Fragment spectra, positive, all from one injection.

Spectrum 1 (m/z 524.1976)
strong (>30%): 182.0813 [C9H12NO3+] 165.0547 [C9H9O3+]
medium (5-30%): 136.0758
weak (<5%): 272.0652 118.0867 123.0444 147.0445
ID: Formula only (level 4): ion C21H34NO14+; adduct uncertain. Retention 116 s.

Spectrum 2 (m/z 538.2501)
strong (>30%): 132.1020 [C6H14NO2+] 86.0970 [C5H12N+]
medium (5-30%): 167.0707 [C9H11O3+] 231.0430
weak (<5%): 227.0920 [C11H15O5+] 275.1129 [C12H19O7+] 269.0684 275.2745
ID: Ion formula probably C23H40NO13+. Confidence 0.77. Retention 138 s.

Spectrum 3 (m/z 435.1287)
strong (>30%): 273.0759 [C15H13O5+] 123.0443 [C7H7O2+]
medium (5-30%): 85.0290 [C4H5O2+] 435.1291 [C21H23O10+ precursor] 127.0392 [C6H7O3+] 163.0393 [C9H7O3+] 147.0438 [C9H7O2+]
weak (<5%): 151.0393 [C8H7O3+] 145.0496 97.0288
ID: Ion formula C21H23O10+; adduct and structure open. Confidence 1.00. Retention 224 s.

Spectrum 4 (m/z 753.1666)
strong (>30%): 591.1142 [C30H23O13+] 303.0500 [C15H11O7+] 247.0607 [C13H11O5+]
medium (5-30%): 439.0665 [C22H15O10+] 127.0392 [C6H7O3+] 345.0616 [C17H13O8+] 289.0342 [C14H9O7+] 423.0734 [C22H15O9+] 61.0293 [C2H5O2+] 163.0387 [C9H7O3+]
ID: Ion formula C36H33O18+; adduct and structure open. Confidence 0.98. Retention 227 s.

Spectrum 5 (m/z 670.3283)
strong (>30%): 209.1537 [C13H21O2+] 133.0497 [C5H9O4+] 115.0393 [C5H7O3+]
medium (5-30%): 191.1431 [C13H19O+] 229.0708 [C10H13O6+] 133.1012 [C10H13+] 227.1644 [C13H23O3+] 173.1337 [C13H17+] 97.0290 [C5H5O2+] 109.1016 [C8H13+]
ID: Ion C29H52NO16+, likely [M+NH4]+ of C29H48O16; structure open. Confidence 0.99. Retention 230 s.

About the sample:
Species named by the depositors: Viridiplantae
Acquired on: Orbitrap Fusion
Study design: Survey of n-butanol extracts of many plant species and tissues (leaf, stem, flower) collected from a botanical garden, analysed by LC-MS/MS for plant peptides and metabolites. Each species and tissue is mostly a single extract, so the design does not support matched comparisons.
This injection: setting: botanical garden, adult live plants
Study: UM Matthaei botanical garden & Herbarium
Tags: Plant peptides
